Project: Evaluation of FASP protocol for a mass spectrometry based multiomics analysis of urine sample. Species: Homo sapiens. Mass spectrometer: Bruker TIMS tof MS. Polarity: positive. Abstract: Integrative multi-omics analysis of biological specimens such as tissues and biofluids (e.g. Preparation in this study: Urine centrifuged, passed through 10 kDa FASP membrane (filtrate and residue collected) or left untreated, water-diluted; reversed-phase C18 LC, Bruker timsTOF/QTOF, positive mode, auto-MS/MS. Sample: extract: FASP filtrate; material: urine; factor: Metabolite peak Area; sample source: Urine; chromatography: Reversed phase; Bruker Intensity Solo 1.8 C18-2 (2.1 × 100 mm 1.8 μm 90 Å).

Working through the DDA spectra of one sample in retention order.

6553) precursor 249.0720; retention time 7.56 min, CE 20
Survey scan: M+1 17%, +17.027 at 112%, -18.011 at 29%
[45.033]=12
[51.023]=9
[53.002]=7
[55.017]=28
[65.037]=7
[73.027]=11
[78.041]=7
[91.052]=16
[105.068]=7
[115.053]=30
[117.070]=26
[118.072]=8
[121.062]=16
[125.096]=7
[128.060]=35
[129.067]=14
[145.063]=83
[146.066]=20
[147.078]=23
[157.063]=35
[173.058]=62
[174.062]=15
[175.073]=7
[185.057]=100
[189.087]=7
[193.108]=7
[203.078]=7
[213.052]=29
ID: Likely formula C13H12O5 ([M+H]+, ion C13H13O5+). (p = 0.93).
Peak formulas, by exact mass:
- 213.052 = C13H9O3+ (2 H2O lost)
- 185.057 = C12H9O2+ (CH2O2 + H2O lost)
- 175.073 = C11H11O2+ (C2H2O3 lost)
- 173.058 = C11H9O2+ (C2H4O3 lost)
- 157.063 = C11H9O+ (C2H4O4 lost)
- 147.078 = C10H11O+
- 145.063 = C10H9O+
- 121.062 = C8H9O+
- 117.070 = C9H9+
- 115.053 = C9H7+
- 105.068 = C8H9+
- 73.027 = C3H5O2+
- 65.037 = C5H5+
- 55.017 = C3H3O+
- 53.002 = C3HO+
- 51.023 = C4H3+
- 45.033 = C2H5O+

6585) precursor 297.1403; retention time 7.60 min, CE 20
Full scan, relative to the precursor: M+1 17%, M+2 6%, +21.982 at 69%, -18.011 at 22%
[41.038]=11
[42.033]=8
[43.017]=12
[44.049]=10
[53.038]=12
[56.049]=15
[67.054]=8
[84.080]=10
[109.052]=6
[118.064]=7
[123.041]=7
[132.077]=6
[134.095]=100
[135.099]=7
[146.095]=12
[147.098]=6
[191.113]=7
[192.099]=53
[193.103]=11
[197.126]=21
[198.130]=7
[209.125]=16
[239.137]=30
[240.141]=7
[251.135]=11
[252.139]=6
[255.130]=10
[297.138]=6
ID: Likely formula C14H20N2O5 ([M+H]+, ion C14H21N2O5+). (p = 0.93).
Peak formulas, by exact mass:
- 255.130 = C12H19N2O4+ (C2H2O lost)
- 251.135 = C13H19N2O3+ (CH2O2 lost)
- 239.137 = C12H19N2O3+ (C2H2O2 lost)
- 197.126 = C10H17N2O2+
- 146.095 = C10H12N+
- 134.095 = C9H12N+
- 123.041 = C2H7N2O4+
- 118.064 = C8H8N+
- 84.080 = C5H10N+
- 67.054 = C5H7+
- 56.049 = C3H6N+
- 53.038 = C4H5+
- 44.049 = C2H6N+
- 43.017 = C2H3O+
- 42.033 = C2H4N+
- 41.038 = C3H5+
Candidates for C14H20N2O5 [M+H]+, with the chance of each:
- 0.11 CC(=O)NC(CCCCn1cccc1C(=O)CO)C(=O)O (in silico)
- 0.03 CC(=O)NC(CCCCn1c(C=O)ccc1CO)C(=O)O (in silico)
- 0.86 something else

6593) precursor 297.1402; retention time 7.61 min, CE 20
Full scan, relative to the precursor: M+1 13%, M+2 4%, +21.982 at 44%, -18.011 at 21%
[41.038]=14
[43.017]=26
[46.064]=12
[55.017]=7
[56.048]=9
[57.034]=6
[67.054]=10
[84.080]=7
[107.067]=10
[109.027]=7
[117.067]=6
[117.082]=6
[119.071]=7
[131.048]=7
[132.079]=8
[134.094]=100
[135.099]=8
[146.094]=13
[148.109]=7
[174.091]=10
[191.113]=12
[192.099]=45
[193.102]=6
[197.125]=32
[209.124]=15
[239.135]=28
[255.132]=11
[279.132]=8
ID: Likely formula C14H20N2O5 ([M+H]+, ion C14H21N2O5+). (p = 0.91).
Peak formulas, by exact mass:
- 279.132 = C14H19N2O4+ (H2O lost)
- 255.132 = C12H19N2O4+ (C2H2O lost)
- 239.135 = C12H19N2O3+ (C2H2O2 lost)
- 197.125 = C10H17N2O2+
- 192.099 = C11H14NO2+
- 174.091 = C11H12NO+
- 146.094 = C10H12N+
- 134.094 = C9H12N+
- 132.079 = C9H10N+
- 131.048 = C9H7O+
- 119.071 = C5H11O3+
- 117.067 = C4H9N2O2+
- 109.027 = C6H5O2+
- 84.080 = C5H10N+
- 67.054 = C5H7+
- 57.034 = C3H5O+
- 56.048 = C3H6N+
- 55.017 = C3H3O+
- 46.064 = C2H8N+
- 43.017 = C2H3O+
- 41.038 = C3H5+
Candidates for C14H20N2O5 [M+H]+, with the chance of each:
- 0.11 CC(=O)NC(CCCCn1cccc1C(=O)CO)C(=O)O (in silico)
- 0.03 CC(=O)NC(CCCCn1c(C=O)ccc1CO)C(=O)O (in silico)
- 0.86 something else

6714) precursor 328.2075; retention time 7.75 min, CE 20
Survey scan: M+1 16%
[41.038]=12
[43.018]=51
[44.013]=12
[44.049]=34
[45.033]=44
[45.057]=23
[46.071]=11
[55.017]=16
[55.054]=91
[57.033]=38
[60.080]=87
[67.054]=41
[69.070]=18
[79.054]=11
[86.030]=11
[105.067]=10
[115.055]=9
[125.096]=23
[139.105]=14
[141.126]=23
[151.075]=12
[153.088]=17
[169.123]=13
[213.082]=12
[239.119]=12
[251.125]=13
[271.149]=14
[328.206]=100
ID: Ion formula C17H30NO5+; adduct and structure open. (p = 0.99).
Peak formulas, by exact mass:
- 251.125 = C14H19O4+ (C3H11NO lost)
- 169.123 = C10H17O2+
- 151.075 = C9H11O2+
- 141.126 = C9H17O+
- 125.096 = C8H13O+
- 115.055 = C9H7+
- 79.054 = C6H7+
- 69.070 = C5H9+
- 67.054 = C5H7+
- 60.080 = C3H10N+
- 57.033 = C3H5O+
- 55.054 = C4H7+
- 55.017 = C3H3O+
- 45.033 = C2H5O+
- 44.049 = C2H6N+
- 44.013 = CH2NO+
- 43.018 = C2H3O+
- 41.038 = C3H5+

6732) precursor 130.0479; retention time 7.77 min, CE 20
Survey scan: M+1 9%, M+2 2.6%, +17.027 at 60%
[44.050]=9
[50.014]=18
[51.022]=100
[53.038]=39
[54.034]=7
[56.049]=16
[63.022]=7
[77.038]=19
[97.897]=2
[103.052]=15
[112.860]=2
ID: Likely formula C5H7NO3 ([M+H]+, ion C5H8NO3+). Class: Carboxylic acids and derivatives. (p = 0.98).
Peak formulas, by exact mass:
- 56.049 = C3H6N+ (C2H2O3 lost)
- 54.034 = C3H4N+ (C2H4O3 lost)
- 53.038 = C4H5+ (CH3NO3 lost)
- 51.022 = C4H3+ (CH5NO3 lost)
- 44.050 = C2H6N+ (C3H2O3 lost)
Candidates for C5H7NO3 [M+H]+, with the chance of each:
- 0.10 Pyroglutamic acid, O=C1CCC(C(=O)O)N1
- 0.04 4-hydroxy-2,3-dihydro-1H-pyrrole-2-carboxylic acid, O=C(O)C1CC(O)=CN1
- 0.86 something else

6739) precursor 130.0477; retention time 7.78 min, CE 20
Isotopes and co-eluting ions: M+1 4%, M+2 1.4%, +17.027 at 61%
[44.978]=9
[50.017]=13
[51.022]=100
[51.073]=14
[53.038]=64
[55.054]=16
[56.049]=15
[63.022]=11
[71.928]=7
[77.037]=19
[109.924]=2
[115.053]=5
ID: Likely formula C5H7NO3 ([M+H]+, ion C5H8NO3+). (p = 0.96).
Peak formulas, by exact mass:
- 56.049 = C3H6N+ (C2H2O3 lost)
- 55.054 = C4H7+ (CHNO3 lost)
- 53.038 = C4H5+ (CH3NO3 lost)
- 51.022 = C4H3+ (CH5NO3 lost)
Candidates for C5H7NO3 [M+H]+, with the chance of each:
- 0.09 Pyroglutamic acid, O=C1CCC(C(=O)O)N1
- 0.04 4-hydroxy-2,3-dihydro-1H-pyrrole-2-carboxylic acid, O=C(O)C1CC(O)=CN1
- 0.87 something else

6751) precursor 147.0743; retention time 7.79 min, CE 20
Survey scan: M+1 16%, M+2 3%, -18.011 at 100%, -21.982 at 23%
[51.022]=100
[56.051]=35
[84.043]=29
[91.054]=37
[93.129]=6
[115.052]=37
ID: Ion formula C5H11N2O3+; adduct and structure open. (p = 0.95).
Peak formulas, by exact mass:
- 84.043 = C4H6NO+ (CH5NO2 lost)
- 56.051 = C3H6N+ (C2H5NO3 lost)
- 51.022 = C4H3+ (CH8N2O3 lost)

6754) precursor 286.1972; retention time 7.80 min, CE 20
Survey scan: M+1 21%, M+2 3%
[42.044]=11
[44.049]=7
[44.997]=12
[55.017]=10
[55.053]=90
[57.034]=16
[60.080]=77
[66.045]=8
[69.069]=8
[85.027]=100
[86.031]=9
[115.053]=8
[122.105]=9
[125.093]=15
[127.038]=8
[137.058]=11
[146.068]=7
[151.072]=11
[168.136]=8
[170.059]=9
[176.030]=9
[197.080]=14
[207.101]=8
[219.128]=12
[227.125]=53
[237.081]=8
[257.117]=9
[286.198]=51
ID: Ion formula C13H29NNaO4+; adduct and structure open. This ion alone may not settle the call. (p = 0.91).
Peak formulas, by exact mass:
- 286.198 = precursor
- 227.125 = C10H20NaO4+ (C3H9N lost)
- 125.093 = C6H14NaO+
- 69.069 = C5H9+
- 60.080 = C3H10N+
- 57.034 = C3H5O+
- 55.053 = C4H7+
- 44.997 = CHO2+
- 44.049 = C2H6N+

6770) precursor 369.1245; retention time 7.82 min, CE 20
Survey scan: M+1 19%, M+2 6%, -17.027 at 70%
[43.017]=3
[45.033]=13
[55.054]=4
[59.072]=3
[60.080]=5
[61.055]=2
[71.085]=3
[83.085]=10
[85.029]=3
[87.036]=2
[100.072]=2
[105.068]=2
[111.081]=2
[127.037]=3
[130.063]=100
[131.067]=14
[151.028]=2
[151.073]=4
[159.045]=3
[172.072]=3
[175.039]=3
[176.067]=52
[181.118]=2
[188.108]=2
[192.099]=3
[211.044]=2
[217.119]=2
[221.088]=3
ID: Likely formula C16H17NO8 ([M+NH4]+, ion C16H21N2O8+). (p = 0.91).
Peak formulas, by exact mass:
- 151.073 = C9H11O2+
- 130.063 = C9H8N+
- 83.085 = C6H11+
- 60.080 = C3H10N+
- 55.054 = C4H7+
- 45.033 = C2H5O+
Candidates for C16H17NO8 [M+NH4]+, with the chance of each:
- 0.33 Indolylacetylglucuronide, O=C(Cc1c[nH]c2ccccc12)OC1OC(C(=O)O)C(O)C(O)C1O
- 0.67 something else

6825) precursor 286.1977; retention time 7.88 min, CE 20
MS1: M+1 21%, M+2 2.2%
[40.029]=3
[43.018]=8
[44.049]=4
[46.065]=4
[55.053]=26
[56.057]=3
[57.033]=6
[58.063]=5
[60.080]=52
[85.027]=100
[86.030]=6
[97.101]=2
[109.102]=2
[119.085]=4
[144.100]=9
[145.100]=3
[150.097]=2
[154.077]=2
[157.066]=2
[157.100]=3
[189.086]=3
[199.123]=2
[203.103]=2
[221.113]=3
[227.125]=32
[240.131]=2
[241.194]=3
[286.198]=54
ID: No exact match. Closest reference: CAR 4:0 ([M]+ 232.1543), shifted by +54.0470 (+C4H6). That gives C15H28NO4+. The formula is firmer than the structure.
Peak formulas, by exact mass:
- 286.198 = precursor
- 227.125 = C12H19O4+ (C3H9N lost)
- 144.100 = C7H14NO2+
- 97.101 = C7H13+
- 85.027 = C4H5O2+
- 60.080 = C3H10N+
- 58.063 = C3H8N+
- 57.033 = C3H5O+
- 44.049 = C2H6N+

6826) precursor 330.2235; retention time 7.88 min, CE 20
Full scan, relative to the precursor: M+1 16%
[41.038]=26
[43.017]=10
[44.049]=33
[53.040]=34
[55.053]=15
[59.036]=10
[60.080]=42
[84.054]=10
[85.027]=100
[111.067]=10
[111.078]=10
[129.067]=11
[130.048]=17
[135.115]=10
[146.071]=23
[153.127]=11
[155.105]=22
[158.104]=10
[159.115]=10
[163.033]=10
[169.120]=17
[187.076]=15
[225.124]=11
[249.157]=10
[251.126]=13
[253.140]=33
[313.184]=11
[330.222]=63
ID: acylcarnitine; CAR 10:1;O; C17H31NO5; [M+H]+.
Peak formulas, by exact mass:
- 330.222 = precursor
- 253.140 = C14H21O4+ (C3H11NO lost)
- 169.120 = C10H17O2+
- 159.115 = C12H15+
- 155.105 = C9H15O2+
- 153.127 = C10H17O+
- 135.115 = C10H15+
- 130.048 = C5H8NO3+
- 129.067 = C10H9+
- 85.027 = C4H5O2+
- 60.080 = C3H10N+
- 55.053 = C4H7+
- 44.049 = C2H6N+
- 43.017 = C2H3O+
- 41.038 = C3H5+

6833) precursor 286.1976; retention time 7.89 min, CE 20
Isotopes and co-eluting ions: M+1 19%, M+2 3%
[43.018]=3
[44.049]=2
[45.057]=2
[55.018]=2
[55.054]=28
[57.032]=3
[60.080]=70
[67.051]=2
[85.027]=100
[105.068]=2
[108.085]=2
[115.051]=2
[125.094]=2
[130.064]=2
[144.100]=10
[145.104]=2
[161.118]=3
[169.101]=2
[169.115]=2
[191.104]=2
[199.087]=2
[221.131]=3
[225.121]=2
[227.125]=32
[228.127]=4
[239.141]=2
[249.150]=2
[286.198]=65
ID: Level 3: related to CAR 4:0, with +C4H6 (+54.0470 Da). That gives C15H27NO4 ([M+H]+). The formula is firmer than the structure.
Peak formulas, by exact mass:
- 286.198 = precursor
- 227.125 = C12H19O4+ (C3H9N lost)
- 144.100 = C7H14NO2+
- 125.094 = C8H13O+
- 85.027 = C4H5O2+
- 60.080 = C3H10N+

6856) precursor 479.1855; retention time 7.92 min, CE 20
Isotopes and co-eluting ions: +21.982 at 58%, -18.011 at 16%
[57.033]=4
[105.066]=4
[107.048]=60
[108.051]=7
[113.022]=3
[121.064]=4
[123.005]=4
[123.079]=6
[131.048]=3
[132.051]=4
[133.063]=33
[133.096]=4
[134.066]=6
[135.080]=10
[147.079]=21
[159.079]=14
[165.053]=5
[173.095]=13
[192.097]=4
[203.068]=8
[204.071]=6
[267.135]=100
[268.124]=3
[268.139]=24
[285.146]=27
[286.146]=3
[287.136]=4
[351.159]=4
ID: Likely formula C24H30O10 ([M+H]+, ion C24H31O10+). (p = 0.91).
Peak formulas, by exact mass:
- 285.146 = C18H21O3+
- 267.135 = C18H19O2+
- 203.068 = C12H11O3+
- 173.095 = C12H13O+
- 165.053 = C9H9O3+
- 159.079 = C11H11O+
- 147.079 = C10H11O+
- 135.080 = C9H11O+
- 133.063 = C9H9O+
- 123.079 = C8H11O+
- 121.064 = C8H9O+
- 107.048 = C7H7O+
- 57.033 = C3H5O+
Candidates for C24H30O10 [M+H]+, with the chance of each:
- 0.11 Enterodiol glucuronide, O=C(O)C1OC(Oc2cccc(CC(CO)C(CO)Cc3cccc(O)c3)c2)C(O)C(O)C1O
- 0.89 something else

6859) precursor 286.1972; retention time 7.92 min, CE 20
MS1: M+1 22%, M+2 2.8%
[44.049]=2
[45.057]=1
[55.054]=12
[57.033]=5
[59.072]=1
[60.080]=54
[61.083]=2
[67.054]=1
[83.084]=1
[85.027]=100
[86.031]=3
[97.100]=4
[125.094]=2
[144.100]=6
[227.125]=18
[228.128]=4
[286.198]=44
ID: Ion formula C15H28NO4+; adduct and structure open. (p = 1.00).
Peak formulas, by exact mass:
- 286.198 = precursor
- 227.125 = C12H19O4+ (C3H9N lost)
- 144.100 = C7H14NO2+
- 85.027 = C4H5O2+
- 60.080 = C3H10N+
- 57.033 = C3H5O+
- 55.054 = C4H7+

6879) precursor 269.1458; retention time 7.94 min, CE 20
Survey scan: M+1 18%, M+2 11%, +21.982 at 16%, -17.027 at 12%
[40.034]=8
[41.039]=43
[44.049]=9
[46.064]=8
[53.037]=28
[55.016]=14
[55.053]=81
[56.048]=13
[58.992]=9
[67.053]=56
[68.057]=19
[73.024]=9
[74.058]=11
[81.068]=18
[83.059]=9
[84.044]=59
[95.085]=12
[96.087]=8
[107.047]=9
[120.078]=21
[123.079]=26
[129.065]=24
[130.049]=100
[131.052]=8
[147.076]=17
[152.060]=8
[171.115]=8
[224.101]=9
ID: Likely formula C13H20N2O4 ([M+H]+, ion C13H21N2O4+). (p = 0.94).
Peak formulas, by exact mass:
- 147.076 = C5H11N2O3+
- 130.049 = C5H8NO3+
- 129.065 = C5H9N2O2+
- 123.079 = C8H11O+
- 107.047 = C7H7O+
- 95.085 = C7H11+
- 84.044 = C4H6NO+
- 83.059 = C4H7N2+
- 81.068 = C6H9+
- 74.058 = C3H8NO+
- 67.053 = C5H7+
- 56.048 = C3H6N+
- 55.053 = C4H7+
- 55.016 = C3H3O+
- 53.037 = C4H5+
- 46.064 = C2H8N+
- 44.049 = C2H6N+
- 41.039 = C3H5+

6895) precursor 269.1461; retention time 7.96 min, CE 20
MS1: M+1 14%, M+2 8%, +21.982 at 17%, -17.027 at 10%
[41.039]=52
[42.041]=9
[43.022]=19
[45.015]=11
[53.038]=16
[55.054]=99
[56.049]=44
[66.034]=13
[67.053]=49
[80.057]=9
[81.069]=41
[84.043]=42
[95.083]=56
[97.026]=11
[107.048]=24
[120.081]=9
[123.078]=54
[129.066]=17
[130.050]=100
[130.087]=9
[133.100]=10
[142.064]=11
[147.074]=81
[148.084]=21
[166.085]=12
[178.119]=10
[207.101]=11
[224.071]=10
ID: Likely formula C13H20N2O4 ([M+H]+, ion C13H21N2O4+). Class: Carboxylic acids and derivatives. (p = 0.95).
Peak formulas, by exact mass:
- 207.101 = C12H15O3+ (CH6N2O lost)
- 166.085 = C9H12NO2+
- 147.074 = C5H11N2O3+
- 142.064 = C10H8N+
- 133.100 = C10H13+
- 130.087 = C6H12NO2+
- 130.050 = C5H8NO3+
- 129.066 = C5H9N2O2+
- 123.078 = C8H11O+
- 120.081 = C8H10N+
- 107.048 = C7H7O+
- 97.026 = C5H5O2+
- 95.083 = C7H11+
- 84.043 = C4H6NO+
- 81.069 = C6H9+
- 67.053 = C5H7+
- 66.034 = C4H4N+
- 56.049 = C3H6N+
- 55.054 = C4H7+
- 53.038 = C4H5+
- 41.039 = C3H5+

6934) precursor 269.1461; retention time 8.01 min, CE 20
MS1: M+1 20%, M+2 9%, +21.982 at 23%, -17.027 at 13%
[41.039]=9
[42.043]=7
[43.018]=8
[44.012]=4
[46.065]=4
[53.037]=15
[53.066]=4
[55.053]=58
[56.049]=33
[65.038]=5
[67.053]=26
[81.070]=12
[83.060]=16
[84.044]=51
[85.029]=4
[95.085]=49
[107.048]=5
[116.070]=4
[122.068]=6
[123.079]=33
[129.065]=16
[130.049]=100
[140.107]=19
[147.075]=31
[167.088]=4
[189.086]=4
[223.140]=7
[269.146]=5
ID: Level 3: related to FA 10:3 amide of glutamine, with -C2H2 (-26.0157 Da). So [M+H]+ of C13H20N2O4. Treat the relationship as a lead only.
Peak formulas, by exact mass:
- 269.146 = precursor
- 147.075 = C5H11N2O3+
- 140.107 = C8H14NO+
- 130.049 = C5H8NO3+
- 129.065 = C5H9N2O2+
- 123.079 = C8H11O+
- 107.048 = C7H7O+
- 95.085 = C7H11+
- 84.044 = C4H6NO+
- 83.060 = C4H7N2+
- 81.070 = C6H9+
- 67.053 = C5H7+
- 65.038 = C5H5+
- 55.053 = C4H7+
- 53.037 = C4H5+
- 41.039 = C3H5+

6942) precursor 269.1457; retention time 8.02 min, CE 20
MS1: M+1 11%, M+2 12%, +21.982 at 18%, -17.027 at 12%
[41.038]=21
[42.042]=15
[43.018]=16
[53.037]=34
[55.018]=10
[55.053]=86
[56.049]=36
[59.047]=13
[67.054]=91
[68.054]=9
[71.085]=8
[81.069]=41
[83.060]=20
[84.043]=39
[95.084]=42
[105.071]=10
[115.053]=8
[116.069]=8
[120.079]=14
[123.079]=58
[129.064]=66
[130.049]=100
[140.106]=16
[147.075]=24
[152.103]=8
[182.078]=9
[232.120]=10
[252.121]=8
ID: Likely formula C13H20N2O4 ([M+H]+, ion C13H21N2O4+). (p = 0.95).
Peak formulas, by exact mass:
- 252.121 = C13H18NO4+ (NH3 lost)
- 182.078 = C9H12NO3+ (C4H9NO lost)
- 147.075 = C5H11N2O3+
- 140.106 = C8H14NO+
- 130.049 = C5H8NO3+
- 129.064 = C5H9N2O2+
- 123.079 = C8H11O+
- 120.079 = C8H10N+
- 116.069 = C5H10NO2+
- 115.053 = C9H7+
- 105.071 = C8H9+
- 95.084 = C7H11+
- 84.043 = C4H6NO+
- 83.060 = C4H7N2+
- 81.069 = C6H9+
- 71.085 = C5H11+
- 67.054 = C5H7+
- 59.047 = C3H7O+
- 56.049 = C3H6N+
- 55.053 = C4H7+
- 55.018 = C3H3O+
- 53.037 = C4H5+
- 43.018 = C2H3O+
- 41.038 = C3H5+

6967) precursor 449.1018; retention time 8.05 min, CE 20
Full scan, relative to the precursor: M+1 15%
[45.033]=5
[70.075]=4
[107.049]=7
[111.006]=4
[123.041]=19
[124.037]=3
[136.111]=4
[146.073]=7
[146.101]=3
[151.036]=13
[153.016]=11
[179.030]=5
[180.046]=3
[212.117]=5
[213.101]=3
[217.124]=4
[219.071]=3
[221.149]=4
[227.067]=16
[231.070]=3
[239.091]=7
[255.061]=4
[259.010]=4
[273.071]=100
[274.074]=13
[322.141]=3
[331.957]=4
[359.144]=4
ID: Ion formula C21H21O11+; adduct and structure open. (p = 0.99).
Peak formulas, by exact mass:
- 273.071 = C15H13O5+
- 259.010 = C9H7O9+
- 239.091 = C12H15O5+
- 227.067 = C14H11O3+
- 153.016 = C7H5O4+
- 151.036 = C8H7O3+
- 111.006 = C5H3O3+
- 107.049 = C7H7O+
- 45.033 = C2H5O+

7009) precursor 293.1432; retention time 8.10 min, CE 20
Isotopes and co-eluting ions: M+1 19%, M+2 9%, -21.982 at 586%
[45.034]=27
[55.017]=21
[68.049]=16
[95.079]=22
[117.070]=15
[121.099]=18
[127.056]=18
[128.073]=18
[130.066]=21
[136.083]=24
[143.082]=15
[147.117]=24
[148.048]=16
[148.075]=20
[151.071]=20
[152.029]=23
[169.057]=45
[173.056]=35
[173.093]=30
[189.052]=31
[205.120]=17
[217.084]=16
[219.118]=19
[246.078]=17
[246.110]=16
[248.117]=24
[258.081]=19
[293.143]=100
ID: Ion formula C13H22N2NaO4+; adduct and structure open. Class: Carboxylic acids and derivatives. This ion alone may not settle the call. (p = 0.93).
Peak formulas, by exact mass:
- 293.143 = precursor
- 246.110 = C12H17NNaO3+ (CH5NO lost)
- 217.084 = C11H14NaO3+ (C2H8N2O lost)
- 189.052 = C9H10NaO3+
- 169.057 = C5H10N2NaO3+
- 152.029 = C5H7NNaO3+
- 148.075 = C9H10NO+
- 147.117 = C11H15+
- 130.066 = C9H8N+
- 117.070 = C9H9+
- 68.049 = C4H6N+
- 45.034 = C2H5O+

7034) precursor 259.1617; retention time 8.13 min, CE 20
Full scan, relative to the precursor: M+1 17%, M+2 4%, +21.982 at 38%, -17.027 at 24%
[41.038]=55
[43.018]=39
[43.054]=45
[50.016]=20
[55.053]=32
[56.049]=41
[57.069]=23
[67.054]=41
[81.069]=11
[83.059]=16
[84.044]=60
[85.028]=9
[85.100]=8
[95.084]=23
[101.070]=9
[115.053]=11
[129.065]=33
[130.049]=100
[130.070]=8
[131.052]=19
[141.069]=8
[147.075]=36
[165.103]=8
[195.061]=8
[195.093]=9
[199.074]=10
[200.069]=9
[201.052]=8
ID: Likely formula C12H22N2O4 ([M+H]+, ion C12H23N2O4+). (p = 0.96).
Peak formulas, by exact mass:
- 165.103 = C9H13N2O+ (C3H10O3 lost)
- 147.075 = C5H11N2O3+
- 141.069 = C11H9+
- 130.049 = C5H8NO3+
- 129.065 = C5H9N2O2+
- 115.053 = C9H7+
- 101.070 = C4H9N2O+
- 95.084 = C7H11+
- 85.100 = C6H13+
- 85.028 = C4H5O2+
- 84.044 = C4H6NO+
- 83.059 = C4H7N2+
- 81.069 = C6H9+
- 67.054 = C5H7+
- 57.069 = C4H9+
- 56.049 = C3H6N+
- 55.053 = C4H7+
- 43.054 = C3H7+
- 43.018 = C2H3O+
- 41.038 = C3H5+
Candidates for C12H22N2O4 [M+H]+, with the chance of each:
- 0.07 Gln-C7:0, CCCCCCC(=O)NC(CCC(N)=O)C(=O)O
- 0.03 4-methylhexanoylglutamine, CCC(C)CCC(=O)NC(CCC(N)=O)C(=O)O
- 0.90 something else

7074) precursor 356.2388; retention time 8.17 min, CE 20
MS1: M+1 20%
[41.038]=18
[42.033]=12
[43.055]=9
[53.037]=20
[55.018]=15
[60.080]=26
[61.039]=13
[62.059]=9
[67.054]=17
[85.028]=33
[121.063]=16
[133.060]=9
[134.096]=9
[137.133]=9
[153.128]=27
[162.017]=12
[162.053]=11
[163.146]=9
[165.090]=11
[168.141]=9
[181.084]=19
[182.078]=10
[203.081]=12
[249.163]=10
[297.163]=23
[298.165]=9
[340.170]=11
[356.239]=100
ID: [M+H]+ of CAR 12:2;O, C19H33NO5 (rule-based lipid annotation).
Peak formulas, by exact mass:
- 356.239 = precursor
- 181.084 = C10H13O3+
- 165.090 = C10H13O2+
- 163.146 = C12H19+
- 162.053 = C9H8NO2+
- 153.128 = C10H17O+
- 137.133 = C10H17+
- 134.096 = C9H12N+
- 121.063 = C8H9O+
- 85.028 = C4H5O2+
- 67.054 = C5H7+
- 62.059 = C2H8NO+
- 60.080 = C3H10N+
- 55.018 = C3H3O+
- 53.037 = C4H5+
- 43.055 = C3H7+
- 42.033 = C2H4N+
- 41.038 = C3H5+
